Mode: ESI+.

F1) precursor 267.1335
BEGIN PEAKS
[120.081, 2.6] C8H10N+
[124.076, 3.9] C7H10NO+
[154.086, 2.2] C8H12NO2+
[157.101, 2.4] C12H13+
[160.023, 1.9]
[166.087, 4.5] C9H12NO2+
[166.122, 2.6] C10H16NO+
[179.082, 6.3] C9H11N2O2+ (C4H8O2 lost)
[189.103, 3.9] C11H13N2O+ (C2H6O3 lost)
[194.117, 2.7] C11H16NO2+ (C2H3NO2 lost)
[203.119, 3.8] C12H15N2O+ (CH2O2 + H2O lost)
[204.102, 3.5] C12H14NO2+ (CH5NO2 lost)
[205.134, 5.4] C12H17N2O+ (CH2O3 lost)
[207.077, 1.7] C10H11N2O3+ (C3H8O lost)
[207.113, 2.8] C11H15N2O2+ (C2H4O2 lost)
[208.097, 2.9] C11H14NO3+ (C2H5NO lost)
[217.098, 6.5] C12H13N2O2+ (CH6O2 lost)
[221.094, 1.9]
[221.129, 5.1] C12H17N2O2+ (CH2O2 lost)
[222.113, 5.3] C12H16NO3+ (CH3NO lost)
[231.113, 12.7] C13H15N2O2+ (2 H2O lost)
[235.072, 3.1]
[235.108, 14.2] C12H15N2O3+ (CH4O lost)
[249.087, 3.2]
[249.124, 24.5] C13H17N2O3+ (H2O lost)
[249.160, 2.8]
[250.105, 8.5]
[267.134, 100.0] C13H19N2O4+ (precursor)
END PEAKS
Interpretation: Ion C13H19N2O4+, likely [M+H]+ of C13H18N2O4; structure open. Confidence 0.73. RT 153 s.

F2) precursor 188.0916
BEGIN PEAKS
[82.066, 8.8] C5H8N+
[83.050, 19.3] C5H7O+
[84.045, 35.4] C4H6NO+
[85.029, 4.4] C4H5O2+
[86.061, 8.3] C4H8NO+
[97.029, 3.5]
[98.061, 6.0] C5H8NO+ (C3H6O3 lost)
[100.076, 4.5] C5H10NO+ (C3H4O3 lost)
[110.060, 14.6] C6H8NO+ (C2H6O3 lost)
[111.044, 57.2] C6H7O2+ (C2H7NO2 lost)
[114.055, 6.7] C5H8NO2+ (C3H6O2 lost)
[124.076, 3.6]
[126.055, 39.6] C6H8NO2+ (C2H6O2 lost)
[128.071, 100.0] C6H10NO2+ (C2H4O2 lost)
[129.055, 3.5]
[146.081, 5.0] C6H12NO3+ (C2H2O lost)
[152.071, 7.8] C8H10NO2+ (2 H2O lost)
[156.066, 4.8] C7H10NO3+ (CH4O lost)
[170.081, 44.4] C8H12NO3+ (H2O lost)
[188.092, 12.1] C8H14NO4+ (precursor)
END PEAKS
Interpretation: Ion formula C8H14NO4+; adduct and structure open. Likely class: Organooxygen compounds. Possibly formed in the source. Confidence 1.00. RT 60 s.

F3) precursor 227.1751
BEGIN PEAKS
[79.055, 1.4]
[90.977, 1.8]
[96.081, 18.0] C6H10N+
[113.107, 3.3] C6H13N2+
[114.092, 36.2] C6H12NO+
[115.075, 1.3]
[195.076, 1.5]
[209.129, 1.3]
[209.165, 22.3] C12H21N2O+ (H2O lost)
[227.175, 100.0] C12H23N2O2+ (precursor)
END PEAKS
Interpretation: Ion formula C12H23N2O2+; adduct and structure open. Confidence 0.99. RT 149 s.

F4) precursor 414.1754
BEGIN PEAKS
[201.091, 16.1] C13H13O2+
[215.107, 17.3] C14H15O2+
[227.107, 16.1] C15H15O2+
[241.086, 19.2]
[245.117, 17.3] C15H17O3+
[255.103, 17.5]
[255.139, 18.7] C17H19O2+
[273.112, 25.0] C16H17O4+
[287.128, 17.7] C17H19O4+
[294.206, 38.5]
[301.108, 21.5] C17H17O5+
[305.138, 16.0] C17H21O5+
[315.122, 42.8] C18H19O5+ (CH9NO4 lost)
[315.160, 19.1]
[319.119, 22.8] C17H19O6+ (C2H9NO3 lost)
[333.097, 23.8] C17H17O7+ (C2H11NO2 lost)
[333.134, 51.9] C18H21O6+ (CH7NO3 lost)
[343.117, 35.7] C19H19O6+ (H9NO3 lost)
[343.155, 25.2]
[347.114, 18.2] C18H19O7+ (CH9NO2 lost)
[351.144, 25.6] C18H23O7+ (CH5NO2 lost)
[361.127, 66.8] C19H21O7+ (2 H2O + NH3 lost)
[361.167, 38.0]
[365.122, 26.1] C18H21O8+ (CH7NO lost)
[379.100, 23.1]
[379.138, 100.0] C19H23O8+ (H2O + NH3 lost)
[379.176, 21.0]
[397.152, 48.3]
END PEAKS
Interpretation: Ion formula C19H28NO9+; adduct and structure open. Confidence 1.00. RT 240 s.

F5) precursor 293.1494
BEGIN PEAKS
[136.076, 1.5] C8H10NO+
[147.092, 2.0] C9H11N2+
[189.103, 1.6] C11H13N2O+
[203.155, 2.7] C13H19N2+ (C2H2O4 lost)
[205.098, 2.9] C11H13N2O2+ (C4H8O2 lost)
[207.113, 1.5] C11H15N2O2+ (C4H6O2 lost)
[215.119, 2.1] C13H15N2O+ (C2H6O3 lost)
[217.098, 7.5] C12H13N2O2+ (C3H8O2 lost)
[230.117, 2.7] C14H16NO2+ (CH5NO2 lost)
[231.113, 1.5] C13H15N2O2+ (C2H6O2 lost)
[231.149, 10.6] C14H19N2O+ (CH2O3 lost)
[233.093, 2.0] C12H13N2O3+ (C3H8O lost)
[233.128, 2.4] C13H17N2O2+ (C2H4O2 lost)
[243.077, 1.5]
[243.113, 8.3] C14H15N2O2+ (CH6O2 lost)
[245.128, 2.1] C14H17N2O2+ (CH4O2 lost)
[247.108, 2.9] C13H15N2O3+ (C2H6O lost)
[247.144, 4.3] C14H19N2O2+ (CH2O2 lost)
[248.128, 1.4] C14H18NO3+ (CH3NO lost)
[249.160, 3.4] C14H21N2O2+ (CO2 lost)
[257.129, 1.9] C15H17N2O2+ (2 H2O lost)
[258.111, 2.0]
[261.087, 8.6]
[261.122, 9.3]
[275.104, 5.2]
[275.139, 32.6] C15H19N2O3+ (H2O lost)
[276.124, 1.4] C15H18NO4+ (NH3 lost)
[293.150, 100.0] C15H21N2O4+ (precursor)
END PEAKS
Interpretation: Ion formula C15H21N2O4+; adduct and structure open. Confidence 1.00. RT 177 s.

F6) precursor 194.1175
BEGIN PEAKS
[107.049, 4.1] C7H7O+ (C4H9NO lost)
[124.051, 4.8]
[127.039, 2.6]
[135.044, 54.3] C8H7O2+ (C3H9N lost)
[142.061, 2.0]
[167.057, 3.8]
[176.070, 2.2]
[176.107, 2.4] C11H14NO+ (H2O lost)
[194.118, 100.0] C11H16NO2+ (precursor)
END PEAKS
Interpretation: Ion formula C11H16NO2+; adduct and structure open. Confidence 1.00. RT 58 s.

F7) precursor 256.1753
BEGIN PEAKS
[84.960, 3.1]
[89.060, 100.0] C4H9O2+ (piece *CCOCCO)
[107.071, 4.2] C4H11O3+ (piece *OCCOCCO)
[133.086, 72.4] C6H13O3+ (piece *CCOCCOCCO)
[151.096, 6.0] C6H15O4+ (piece *OCCOCCOCCO)
[177.112, 9.2] C8H17O4+ (piece *CCOCCOCCOCCO)
[195.123, 5.4] C8H19O5+ (piece *OCCOCCOCCOCCO)
[204.934, 3.1]
[232.928, 4.5]
[238.108, 3.8]
[239.149, 78.5] C10H23O6+ (NH3 lost)
[250.939, 3.9]
END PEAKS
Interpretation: pentaethylene glycol, OCCOCCOCCOCCOCCO; C10H22O6, [M+NH4]+. No standard was run. Likely class: Organooxygen compounds. Confidence 0.90. RT 138 s.
Candidates for C10H22O6 [M+NH4]+, with the chance of each: pentaethylene glycol, OCCOCCOCCOCCOCCO 0.90 | not listed 0.10

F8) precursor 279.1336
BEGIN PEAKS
[124.076, 3.3] C7H10NO+
[140.107, 1.4]
[149.023, 17.0] C8H5O3+
[158.082, 1.4]
[158.118, 1.5] C8H16NO2+
[176.107, 1.5] C11H14NO+
[187.087, 3.2] C11H11N2O+ (C3H8O3 lost)
[190.122, 1.8] C12H16NO+ (C2H3NO3 lost)
[201.103, 2.2] C12H13N2O+ (C2H6O3 lost)
[205.097, 1.6] C11H13N2O2+ (C3H6O2 lost)
[215.119, 1.3]
[216.102, 2.2] C13H14NO2+ (CH5NO2 lost)
[217.097, 2.4] C12H13N2O2+ (C2H6O2 lost)
[217.133, 2.6] C13H17N2O+ (CH2O3 lost)
[218.119, 1.8] C13H16NO2+ (CH3NO2 lost)
[219.114, 1.6] C12H15N2O2+ (C2H4O2 lost)
[228.909, 3.0]
[229.098, 3.0] C13H13N2O2+ (CH6O2 lost)
[233.128, 8.8] C13H17N2O2+ (CH2O2 lost)
[235.071, 1.7] C11H11N2O4+ (C3H8 lost)
[235.146, 1.9]
[243.114, 5.1] C14H15N2O2+ (2 H2O lost)
[247.108, 9.0] C13H15N2O3+ (CH4O lost)
[261.087, 3.0]
[261.124, 35.6] C14H17N2O3+ (H2O lost)
[261.159, 2.2]
[262.108, 3.2] C14H16NO4+ (NH3 lost)
[279.134, 100.0] C14H19N2O4+ (precursor)
END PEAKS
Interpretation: Ion formula C14H19N2O4+; adduct and structure open. Confidence 0.91. RT 147 s.

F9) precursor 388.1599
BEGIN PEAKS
[145.101, 15.7] C11H13+
[189.091, 20.3] C12H13O2+
[203.107, 18.1] C13H15O2+
[215.107, 16.7] C14H15O2+
[219.102, 17.0] C13H15O3+
[229.123, 15.4] C15H17O2+
[233.118, 16.0] C14H17O3+
[243.102, 18.6] C15H15O3+
[247.096, 26.9] C14H15O4+
[261.112, 21.9] C15H17O4+
[265.108, 20.7] C14H17O5+
[271.098, 15.0]
[275.091, 19.4] C15H15O5+
[289.107, 39.0] C16H17O5+ (CH9NO4 lost)
[289.143, 28.7]
[293.103, 31.2] C15H17O6+ (C2H9NO3 lost)
[307.117, 53.3] C16H19O6+ (CH7NO3 lost)
[317.102, 28.0] C17H17O6+ (H9NO3 lost)
[317.139, 34.1]
[321.097, 28.6] C16H17O7+ (CH9NO2 lost)
[325.128, 41.9] C16H21O7+ (CH5NO2 lost)
[335.112, 56.0] C17H19O7+ (2 H2O + NH3 lost)
[335.149, 41.9]
[339.107, 24.2] C16H19O8+ (CH7NO lost)
[353.123, 100.0] C17H21O8+ (H2O + NH3 lost)
[353.160, 42.7]
[370.174, 15.8]
[371.130, 36.8]
END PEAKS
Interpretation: Ion C17H26NO9+, likely [M+NH4]+ of C17H22O9; structure open. Likely class: Prenol lipids. Confidence 0.95. RT 238 s.

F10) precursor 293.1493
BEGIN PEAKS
[124.076, 2.5]
[162.092, 7.3] C10H12NO+
[176.108, 2.6] C11H14NO+
[202.123, 4.5] C13H16NO+ (C2H5NO3 lost)
[204.139, 3.3] C13H18NO+ (C2H3NO3 lost)
[205.098, 5.2] C11H13N2O2+ (C4H8O2 lost)
[206.082, 3.6] C11H12NO3+ (C4H9NO lost)
[220.134, 2.1]
[229.134, 8.0] C14H17N2O+ (CH2O2 + H2O lost)
[230.118, 5.2] C14H16NO2+ (CH5NO2 lost)
[230.142, 3.0]
[231.149, 3.0] C14H19N2O+ (CH2O3 lost)
[233.092, 3.5] C12H13N2O3+ (C3H8O lost)
[233.128, 27.1] C13H17N2O2+ (C2H4O2 lost)
[234.113, 10.6] C13H16NO3+ (C2H5NO lost)
[243.113, 7.8] C14H15N2O2+ (CH6O2 lost)
[247.107, 3.7] C13H15N2O3+ (C2H6O lost)
[247.144, 13.0] C14H19N2O2+ (CH2O2 lost)
[248.128, 8.6] C14H18NO3+ (CH3NO lost)
[257.129, 6.6] C15H17N2O2+ (2 H2O lost)
[258.112, 2.4]
[261.088, 6.2]
[261.124, 21.5] C14H17N2O3+ (CH4O lost)
[264.124, 4.2] C14H18NO4+ (CH3N lost)
[275.104, 7.0]
[275.139, 64.3] C15H19N2O3+ (H2O lost)
[276.123, 5.6] C15H18NO4+ (NH3 lost)
[293.150, 100.0] C15H21N2O4+ (precursor)
END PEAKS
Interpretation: Ion formula C15H21N2O4+; adduct and structure open. Confidence 1.00. RT 213 s.

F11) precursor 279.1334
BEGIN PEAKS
[122.060, 3.0] C7H8NO+
[124.076, 2.4] C7H10NO+
[138.091, 1.7] C8H12NO+
[140.107, 2.1] C8H14NO+
[149.023, 15.3] C8H5O3+
[163.087, 1.6]
[192.126, 2.3]
[201.103, 2.8] C12H13N2O+ (C2H6O3 lost)
[205.098, 1.5]
[215.119, 2.1] C13H15N2O+ (CH2O2 + H2O lost)
[216.102, 2.3] C13H14NO2+ (CH5NO2 lost)
[217.133, 4.1] C13H17N2O+ (CH2O3 lost)
[219.113, 3.1] C12H15N2O2+ (C2H4O2 lost)
[228.908, 1.5]
[229.098, 3.0] C13H13N2O2+ (CH6O2 lost)
[233.129, 4.2] C13H17N2O2+ (CH2O2 lost)
[234.112, 1.8] C13H16NO3+ (CH3NO lost)
[235.145, 3.2] C13H19N2O2+ (CO2 lost)
[243.113, 7.4] C14H15N2O2+ (2 H2O lost)
[247.017, 2.0]
[247.071, 2.2]
[247.108, 8.1] C13H15N2O3+ (CH4O lost)
[261.091, 2.2]
[261.123, 42.0] C14H17N2O3+ (H2O lost)
[261.159, 3.7]
[262.108, 2.7] C14H16NO4+ (NH3 lost)
[262.145, 1.6]
[279.134, 100.0] C14H19N2O4+ (precursor)
END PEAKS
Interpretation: Ion formula C14H19N2O4+; adduct and structure open. Confidence 0.95. RT 172 s.

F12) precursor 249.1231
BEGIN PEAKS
[149.071, 8.7] C8H9N2O+
[188.094, 3.1]
[203.118, 10.7] C12H15N2O+ (CH2O2 lost)
[204.102, 8.9] C12H14NO2+ (CH3NO lost)
[205.133, 4.4] C12H17N2O+ (CO2 lost)
[216.090, 5.0]
[231.113, 100.0] C13H15N2O2+ (H2O lost)
[232.097, 4.5] C13H14NO3+ (NH3 lost)
[249.123, 87.7] C13H17N2O3+ (precursor)
END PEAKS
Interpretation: Ion C13H17N2O3+, likely [M+H]+ of C13H16N2O3; structure open. Confidence 0.72. RT 187 s.
Candidates for C13H16N2O3 [M+H]+, with the chance of each: CC1=C(N2CC2)C(=O)C(CCO)=C(N2CC2)C1=O 0.07 | Cc1c(CO)c2c(n1C)C(=O)C=C(N(C)C)C2=O 0.07 | not listed 0.86

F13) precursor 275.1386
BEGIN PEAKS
[182.084, 4.3]
[211.123, 3.8]
[257.094, 3.6]
[257.128, 100.0] C15H17N2O2+ (H2O lost)
[275.139, 32.6] C15H19N2O3+ (precursor)
END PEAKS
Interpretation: Ion formula C15H19N2O3+; adduct and structure open. Confidence 0.99. RT 220 s.

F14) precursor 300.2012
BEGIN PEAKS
[89.060, 100.0] C4H9O2+ (piece *CCOCCO)
[107.071, 3.9]
[114.092, 4.1]
[130.086, 3.3]
[133.086, 68.6] C6H13O3+ (piece *CCOCCOCCO)
[177.112, 17.2]
[180.102, 3.7]
[180.138, 3.6]
[222.113, 3.3]
[232.074, 7.2]
[239.149, 4.1] C10H23O6+ (piece *OCCOCCOCCOCCOCCO)
[282.137, 3.4]
[283.125, 6.6]
[283.175, 58.1] C12H27O7+ (NH3 lost)
END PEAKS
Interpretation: Hexaethylene glycol, OCCOCCOCCOCCOCCOCCO; C12H26O7, [M+NH4]+. No standard was run. Confidence 0.93. RT 160 s.
Candidates for C12H26O7 [M+NH4]+, with the chance of each: Hexaethylene glycol, OCCOCCOCCOCCOCCOCCO 0.93 | not listed 0.07

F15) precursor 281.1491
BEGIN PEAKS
[120.081, 1.1] C8H10N+
[124.076, 2.1] C7H10NO+
[147.080, 1.0] C10H11O+
[147.091, 1.0] C9H11N2+
[176.107, 0.9]
[177.102, 2.0] C10H13N2O+
[178.110, 0.8]
[193.097, 4.1] C10H13N2O2+ (C4H8O2 lost)
[195.113, 2.0] C10H15N2O2+ (C4H6O2 lost)
[207.114, 1.4] C11H15N2O2+ (C3H6O2 lost)
[217.134, 4.3] C13H17N2O+ (CH2O2 + H2O lost)
[219.149, 5.7] C13H19N2O+ (CH2O3 lost)
[221.094, 1.0]
[227.118, 1.9] C14H15N2O+ (3 H2O lost)
[231.112, 2.3] C13H15N2O2+ (CH6O2 lost)
[235.108, 1.7] C12H15N2O3+ (C2H6O lost)
[235.144, 2.4] C13H19N2O2+ (CH2O2 lost)
[236.127, 0.9]
[237.122, 1.1]
[245.129, 21.8] C14H17N2O2+ (2 H2O lost)
[249.087, 2.2]
[249.123, 2.4] C13H17N2O3+ (CH4O lost)
[253.118, 0.8]
[263.104, 3.3]
[263.139, 24.7] C14H19N2O3+ (H2O lost)
[264.085, 1.2]
[264.124, 2.6] C14H18NO4+ (NH3 lost)
[281.150, 100.0] C14H21N2O4+ (precursor)
END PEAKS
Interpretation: Ion formula C14H21N2O4+; adduct and structure open. Confidence 1.00. RT 158 s.

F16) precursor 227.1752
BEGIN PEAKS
[83.086, 3.2]
[100.112, 100.0] C6H14N+
[182.117, 4.0] C10H16NO2+ (C2H7N lost)
[195.077, 4.6]
[209.165, 28.6] C12H21N2O+ (H2O lost)
[227.175, 49.8] C12H23N2O2+ (precursor)
END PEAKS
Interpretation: Ion formula C12H23N2O2+; adduct and structure open. Confidence 1.00. RT 179 s.

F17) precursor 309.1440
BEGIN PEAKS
[124.075, 2.9] C7H10NO+
[138.091, 19.8] C8H12NO+
[140.070, 2.9] C7H10NO2+
[202.122, 4.0] C13H16NO+
[218.118, 3.4] C13H16NO2+ (C2H5NO3 lost)
[231.113, 5.4] C13H15N2O2+ (C2H6O3 lost)
[233.130, 2.4] C13H17N2O2+ (C2H4O3 lost)
[235.061, 5.0] C12H11O5+ (C3H10N2 lost)
[245.129, 2.7] C14H17N2O2+ (CH2O2 + H2O lost)
[246.112, 6.3] C14H16NO3+ (CH5NO2 lost)
[247.109, 2.2] C13H15N2O3+ (C2H6O2 lost)
[247.144, 8.6] C14H19N2O2+ (CH2O3 lost)
[248.128, 3.0] C14H18NO3+ (CH3NO2 lost)
[249.123, 4.2] C13H17N2O3+ (C2H4O2 lost)
[250.108, 2.4] C13H16NO4+ (C2H5NO lost)
[259.109, 4.5]
[263.140, 8.7] C14H19N2O3+ (CH2O2 lost)
[264.123, 4.4] C14H18NO4+ (CH3NO lost)
[265.155, 10.5] C14H21N2O3+ (CO2 lost)
[273.125, 7.9] C15H17N2O3+ (2 H2O lost)
[274.105, 2.7]
[277.069, 6.9]
[277.118, 15.3] C14H17N2O4+ (CH4O lost)
[291.098, 5.9]
[291.134, 41.4] C15H19N2O4+ (H2O lost)
[291.171, 5.2]
[292.117, 12.9]
[309.144, 100.0] C15H21N2O5+ (precursor)
END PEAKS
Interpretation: Ion formula C15H21N2O5+; adduct and structure open. Confidence 0.99. RT 185 s.

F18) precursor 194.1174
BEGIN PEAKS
[107.050, 2.4] C7H7O+ (C4H9NO lost)
[135.044, 35.0] C8H7O2+ (C3H9N lost)
[141.971, 2.1]
[148.076, 1.9] C9H10NO+ (C2H6O lost)
[148.112, 10.6] C10H14N+ (CH2O2 lost)
[166.086, 3.9] C9H12NO2+ (C2H4 lost)
[170.973, 2.7]
[176.071, 7.4]
[176.107, 31.9] C11H14NO+ (H2O lost)
[177.113, 1.4]
[194.118, 100.0] C11H16NO2+ (precursor)
END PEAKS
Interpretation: Ion C11H16NO2+, likely [M+H]+ of C11H15NO2; structure open. Confidence 0.85. RT 139 s.
Candidates for C11H15NO2 [M+H]+, with the chance of each: 2-phenyl-2-(propylamino)acetic acid, CCCNC(C(=O)O)c1ccccc1 0.14 | 2-phenyl-2-(trimethylazaniumyl)acetate, C[N+](C)(C)C(C(=O)[O-])c1ccccc1 0.07 | not listed 0.79

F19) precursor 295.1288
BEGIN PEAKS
[95.050, 6.6] C6H7O+
[124.076, 28.2] C7H10NO+
[133.101, 7.6] C10H13+
[138.091, 8.4] C8H12NO+
[140.107, 7.6] C8H14NO+
[147.081, 8.7] C10H11O+
[161.097, 7.9] C11H13O+
[178.123, 7.9] C11H16NO+
[189.091, 7.6] C12H13O2+
[190.086, 6.9] C11H12NO2+
[192.102, 9.9] C11H14NO2+
[203.107, 9.3] C13H15O2+ (CH4N2O3 lost)
[204.103, 9.9] C12H14NO2+ (C2H5NO3 lost)
[206.117, 14.6] C12H16NO2+ (C2H3NO3 lost)
[217.098, 13.8] C12H13N2O2+ (C2H6O3 lost)
[218.081, 9.1] C12H12NO3+ (C2H7NO2 lost)
[231.102, 10.9]
[232.097, 13.2] C13H14NO3+ (CH5NO2 lost)
[235.109, 29.0] C12H15N2O3+ (C2H4O2 lost)
[249.116, 12.6]
[249.120, 12.0]
[249.160, 6.7]
[250.108, 11.5] C13H16NO4+ (CH3NO lost)
[263.103, 83.2] C13H15N2O4+ (CH4O lost)
[277.118, 63.8] C14H17N2O4+ (H2O lost)
[277.154, 23.9]
[278.102, 34.5] C14H16NO5+ (NH3 lost)
[295.127, 100.0] C14H19N2O5+ (precursor)
END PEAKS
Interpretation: Ion C14H19N2O5+, likely [M+H]+ of C14H18N2O5; structure open. Confidence 0.84. RT 231 s.
Candidates for C14H18N2O5 [M+H]+, with the chance of each: NC(=O)CCC(NC(Cc1ccccc1)C(=O)O)C(=O)O 0.43 | Glutamylphenylalanine, NC(CCC(=O)NC(Cc1ccccc1)C(=O)O)C(=O)O 0.04 | not listed 0.53

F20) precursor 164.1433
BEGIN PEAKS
[120.081, 16.1] C8H10N+ (C3H8 lost)
[135.104, 75.6] C9H13N+•
[136.112, 20.8] C9H14N+ (C2H4 lost)
[164.143, 100.0] C11H18N+ (precursor)
END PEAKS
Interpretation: Ion C11H18N+, likely [M+H]+ of C11H17N; structure open. Likely class: Benzene and substituted derivatives. Confidence 0.97. RT 231 s.
Candidates for C11H17N [M+H]+, with the chance of each: N,N-diethyl-3-methylaniline, CCN(CC)c1cccc(C)c1 0.48 | N,N-diethyl-4-methylaniline, CCN(CC)c1ccc(C)cc1 0.04 | not listed 0.48

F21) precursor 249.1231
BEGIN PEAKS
[105.071, 3.3] C8H9+
[147.092, 2.0] C9H11N2+
[157.102, 2.1] C12H13+ (CH4N2O3 lost)
[159.080, 2.1] C11H11O+ (C2H6N2O2 lost)
[160.076, 2.3] C10H10NO+ (C3H7NO2 lost)
[161.096, 2.8] C11H13O+ (C2H4N2O2 lost)
[161.108, 6.6] C10H13N2+ (C3H4O3 lost)
[188.108, 3.6] C12H14NO+ (CH3NO2 lost)
[188.130, 2.1]
[189.103, 9.8] C11H13N2O+ (C2H4O2 lost)
[190.110, 3.8]
[199.152, 2.3]
[203.065, 3.8]
[203.083, 2.2]
[203.119, 20.6] C12H15N2O+ (CH2O2 lost)
[204.102, 5.3] C12H14NO2+ (CH3NO lost)
[205.097, 6.7] C11H13N2O2+ (C2H4O lost)
[205.134, 6.5] C12H17N2O+ (CO2 lost)
[209.032, 2.3]
[214.087, 2.6] C13H12NO2+ (H2O + NH3 lost)
[217.062, 2.9]
[217.098, 2.5] C12H13N2O2+ (CH4O lost)
[221.128, 6.7] C12H17N2O2+ (CO lost)
[231.076, 5.7]
[231.113, 39.0] C13H15N2O2+ (H2O lost)
[231.148, 17.7]
[232.098, 4.9] C13H14NO3+ (NH3 lost)
[249.124, 100.0] C13H17N2O3+ (precursor)
END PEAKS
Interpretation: Ion formula C13H17N2O3+; adduct and structure open. Confidence 1.00. RT 216 s.

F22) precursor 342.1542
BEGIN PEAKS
[87.045, 3.6]
[89.060, 5.9] C4H9O2+
[103.039, 25.3] C4H7O3+
[103.076, 6.9] C5H11O2+
[113.060, 4.7] C6H9O2+
[117.055, 100.0] C5H9O3+
[133.086, 5.2] C6H13O3+
[161.081, 7.1] C7H13O4+
[215.107, 4.3] C14H15O2+
[217.122, 3.6]
[243.102, 4.0] C15H15O3+ (CH9NO4 lost)
[247.097, 3.7]
[261.112, 9.5] C15H17O4+ (CH7NO3 lost)
[264.125, 3.7]
[267.144, 4.5]
[279.122, 7.0] C15H19O5+ (CH5NO2 lost)
[289.107, 9.0] C16H17O5+ (2 H2O + NH3 lost)
[306.134, 3.2]
[307.117, 21.6] C16H19O6+ (H2O + NH3 lost)
[324.145, 6.7] C16H22NO6+ (H2O lost)
[325.127, 15.3]
[342.155, 11.4] C16H24NO7+ (precursor)
END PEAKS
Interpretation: Ion formula C16H24NO7+; adduct and structure open. Confidence 1.00. RT 232 s.

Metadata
Source given for the study: environmental samples
Instrument: Q Exactive
This injection: material: seawater dissolved organic matter; method: acidic mobile phase; setting: surface seawater, pier
Project: 2D-DOM I
MassIVE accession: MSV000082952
